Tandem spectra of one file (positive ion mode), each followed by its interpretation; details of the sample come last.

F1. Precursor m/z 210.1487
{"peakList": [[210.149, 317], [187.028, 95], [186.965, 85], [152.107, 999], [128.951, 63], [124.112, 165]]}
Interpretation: The ion is C12H20NO2+. Retention 0.8 min.
Annotated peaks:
124.112: C8H14N+ loss of C4H6O2
152.107: C9H14NO+ loss of C3H6O
210.149: precursor

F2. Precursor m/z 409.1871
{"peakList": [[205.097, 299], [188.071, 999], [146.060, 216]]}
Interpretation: The ion is C22H25N4O4+. Retention 0.9 min.
Annotated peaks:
146.060: C9H8NO+
188.071: C11H10NO2+
205.097: C11H13N2O2+
Possible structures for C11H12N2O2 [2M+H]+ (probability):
Tryptophan, NC(Cc1c[nH]c2ccccc12)C(=O)O, p=0.30
other, p=0.70

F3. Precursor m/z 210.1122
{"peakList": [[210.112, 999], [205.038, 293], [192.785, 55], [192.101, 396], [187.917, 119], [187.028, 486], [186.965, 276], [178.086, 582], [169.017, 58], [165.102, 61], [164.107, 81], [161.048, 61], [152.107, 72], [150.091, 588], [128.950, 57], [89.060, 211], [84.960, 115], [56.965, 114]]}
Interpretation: The ion is C11H16NO3+. Retention 1.0 min.
Annotated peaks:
150.091: C9H12NO+ loss of C2H4O2
152.107: C9H14NO+ loss of C2H2O2
164.107: C10H14NO+ loss of CH2O2
178.086: C10H12NO2+ loss of CH4O
192.101: C11H14NO2+ loss of H2O
210.112: precursor

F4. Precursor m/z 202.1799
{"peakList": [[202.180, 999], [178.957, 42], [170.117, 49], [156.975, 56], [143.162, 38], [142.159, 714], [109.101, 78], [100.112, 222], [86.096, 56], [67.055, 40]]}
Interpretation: Ion C11H24NO2+, likely [M+H]+ of C11H23NO2; structure open. Retention 2.2 min.
Annotated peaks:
67.055: C5H7+
86.096: C5H12N+
100.112: C6H14N+
109.101: C8H13+ loss of C3H11NO2
142.159: C9H20N+ loss of C2H4O2
202.180: precursor

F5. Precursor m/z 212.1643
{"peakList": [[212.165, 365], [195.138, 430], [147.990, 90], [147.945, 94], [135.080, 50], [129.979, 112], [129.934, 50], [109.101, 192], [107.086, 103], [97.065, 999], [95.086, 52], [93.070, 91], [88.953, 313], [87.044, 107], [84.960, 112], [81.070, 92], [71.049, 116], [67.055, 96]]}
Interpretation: The ion is C12H22NO2+. Retention 2.9 min.
Annotated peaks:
67.055: C5H7+
71.049: C4H7O+
81.070: C6H9+
87.044: C4H7O2+
93.070: C7H9+
95.086: C7H11+
97.065: C6H9O+
107.086: C8H11+
109.101: C8H13+
135.080: C9H11O+ loss of C3H11NO
195.138: C12H19O2+ loss of NH3
212.165: precursor

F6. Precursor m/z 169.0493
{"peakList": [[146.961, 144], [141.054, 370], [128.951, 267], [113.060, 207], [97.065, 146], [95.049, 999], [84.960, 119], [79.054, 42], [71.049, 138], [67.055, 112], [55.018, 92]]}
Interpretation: The ion is C8H9O4+. Retention 3.7 min.
Annotated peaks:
55.018: C3H3O+
67.055: C5H7+
71.049: C4H7O+ loss of C4H2O3
79.054: C6H7+ loss of C2H2O4
95.049: C6H7O+ loss of C2H2O3
97.065: C6H9O+ loss of C2O3
113.060: C6H9O2+ loss of C2O2
141.054: C7H9O3+ loss of CO

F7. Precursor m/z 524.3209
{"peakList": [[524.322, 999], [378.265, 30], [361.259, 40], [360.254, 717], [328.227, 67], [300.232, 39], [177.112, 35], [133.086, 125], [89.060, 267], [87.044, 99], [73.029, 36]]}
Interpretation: Tentative composition C28H46NO8+. Retention 4.1 min.
Annotated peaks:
73.029: C3H5O2+
87.044: C4H7O2+
300.232: C20H30NO+
328.227: C21H30NO2+
360.254: C22H34NO3+
378.265: C22H36NO4+
524.322: precursor

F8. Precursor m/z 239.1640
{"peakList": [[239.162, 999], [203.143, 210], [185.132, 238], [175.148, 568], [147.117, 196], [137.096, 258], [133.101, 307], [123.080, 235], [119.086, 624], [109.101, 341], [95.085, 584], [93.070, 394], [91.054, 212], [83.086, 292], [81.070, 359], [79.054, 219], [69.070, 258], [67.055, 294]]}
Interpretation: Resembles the [M+H-H2O]+ spectrum of Dodecanedioic acid (O=C(O)CCCCCCCCCCC(=O)O, m/z 213.1485); the precursor differs by +C2H2. That gives C14H23O3+. Most simply C2H2 more (two carbons and a double bond), position undetermined. The link is tentative. Retention 4.1 min.
Annotated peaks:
67.055: C5H7+
69.070: C5H9+
79.054: C6H7+
81.070: C6H9+
83.086: C6H11+
91.054: C7H7+
93.070: C7H9+
95.085: C7H11+
109.101: C8H13+
119.086: C9H11+
123.080: C8H11O+
133.101: C10H13+
137.096: C9H13O+
147.117: C11H15+ loss of C3H8O3
175.148: C13H19+ loss of CH2O2 + H2O
185.132: C14H17+ loss of 3 H2O
239.162: precursor

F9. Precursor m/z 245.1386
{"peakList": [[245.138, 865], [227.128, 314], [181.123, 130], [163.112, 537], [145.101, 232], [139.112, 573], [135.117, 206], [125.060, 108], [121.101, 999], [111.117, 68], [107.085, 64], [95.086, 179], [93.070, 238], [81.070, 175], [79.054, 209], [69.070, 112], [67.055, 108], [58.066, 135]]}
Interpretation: Ion C12H21O5+, likely [M+H]+ of C12H20O5; structure open. Retention 4.2 min.
Annotated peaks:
67.055: C5H7+
69.070: C5H9+
79.054: C6H7+
81.070: C6H9+
93.070: C7H9+
95.086: C7H11+
107.085: C8H11+
111.117: C8H15+
121.101: C9H13+
125.060: C7H9O2+
135.117: C10H15+
139.112: C9H15O+
145.101: C11H13+
163.112: C11H15O+ loss of CH6O4
181.123: C11H17O2+ loss of CH2O2 + H2O
227.128: C12H19O4+ loss of H2O
245.138: precursor
Possible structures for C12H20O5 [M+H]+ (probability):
Pandangolide 1a, CC1CCCCCC(O)C(=O)C(O)CC(=O)O1, p=0.09
6-[5-(carboxymethyl)oxolan-2-yl]hexanoic acid, O=C(O)CCCCCC1CCC(CC(=O)O)O1, p=0.05
O=C(O)CCCCCCCC1OC(=O)CC1O, p=0.03
other, p=0.83

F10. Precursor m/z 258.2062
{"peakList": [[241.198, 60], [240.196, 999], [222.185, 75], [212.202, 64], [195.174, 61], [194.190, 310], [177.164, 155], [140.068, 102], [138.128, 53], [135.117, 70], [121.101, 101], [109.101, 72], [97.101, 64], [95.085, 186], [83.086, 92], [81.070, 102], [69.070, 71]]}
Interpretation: Ion C14H28NO3+, likely [M+H]+ of C14H27NO3; structure open. Retention 4.6 min.
Annotated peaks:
69.070: C5H9+
81.070: C6H9+
83.086: C6H11+
95.085: C7H11+
97.101: C7H13+
109.101: C8H13+
121.101: C9H13+
135.117: C10H15+
138.128: C9H16N+
177.164: C13H21+ loss of CH7NO3
194.190: C13H24N+ loss of CH2O2 + H2O
195.174: C13H23O+ loss of CH5NO2
212.202: C13H26NO+ loss of CH2O2
222.185: C14H24NO+ loss of 2 H2O
240.196: C14H26NO2+ loss of H2O
Possible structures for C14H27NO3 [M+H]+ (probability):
14-amino-14-oxotetradecanoic acid, NC(=O)CCCCCCCCCCCCC(=O)O (in silico), p=0.16
other, p=0.84

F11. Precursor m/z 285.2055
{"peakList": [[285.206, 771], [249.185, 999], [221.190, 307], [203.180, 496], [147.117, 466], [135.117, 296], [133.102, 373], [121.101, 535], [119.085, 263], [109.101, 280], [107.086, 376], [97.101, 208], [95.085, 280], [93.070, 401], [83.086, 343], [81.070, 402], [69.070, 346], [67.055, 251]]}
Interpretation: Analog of Neodihydroprotolichesterinic acid (CC1C(=O)OC(CCCCCCCCCC(C)(C)C)C1C(=O)O); mass difference -42.0470, -C3H6. Ion C16H29O4+, neutral C16H28O4. The formula is firmer than the structure. Retention 4.8 min.
Annotated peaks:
67.055: C5H7+
69.070: C5H9+
81.070: C6H9+
83.086: C6H11+
93.070: C7H9+
95.085: C7H11+
97.101: C7H13+
107.086: C8H11+
109.101: C8H13+
119.085: C9H11+
121.101: C9H13+
133.102: C10H13+
135.117: C10H15+
147.117: C11H15+
203.180: C15H23+ loss of CH6O4
221.190: C15H25O+ loss of CH2O2 + H2O
249.185: C16H25O2+ loss of 2 H2O
285.206: precursor

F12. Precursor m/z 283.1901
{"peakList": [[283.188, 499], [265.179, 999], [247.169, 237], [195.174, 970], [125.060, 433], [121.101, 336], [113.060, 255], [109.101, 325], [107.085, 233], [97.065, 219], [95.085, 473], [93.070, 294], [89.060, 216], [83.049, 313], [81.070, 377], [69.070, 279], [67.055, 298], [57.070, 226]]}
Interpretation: The ion is C16H27O4+. Retention 4.8 min.
Annotated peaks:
57.070: C4H9+
67.055: C5H7+
69.070: C5H9+
81.070: C6H9+
83.049: C5H7O+
93.070: C7H9+
95.085: C7H11+
97.065: C6H9O+
107.085: C8H11+
109.101: C8H13+
113.060: C6H9O2+
121.101: C9H13+
125.060: C7H9O2+
195.174: C13H23O+ loss of C3H4O3
247.169: C16H23O2+ loss of 2 H2O
265.179: C16H25O3+ loss of H2O
283.188: precursor

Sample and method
Organism or sample type: Mus musculus
MS platform: Q Exactive
Study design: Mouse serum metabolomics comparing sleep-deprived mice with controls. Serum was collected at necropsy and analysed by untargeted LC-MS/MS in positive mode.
Material: serum
Method: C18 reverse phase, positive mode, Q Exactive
Extract: methanol-water (4:1)
Strain: C57BL/6N
Treatment: sleep deprivation
Title: ONR Primary - plasma
Tags: sleep, GNPS, plasma, metabolomics
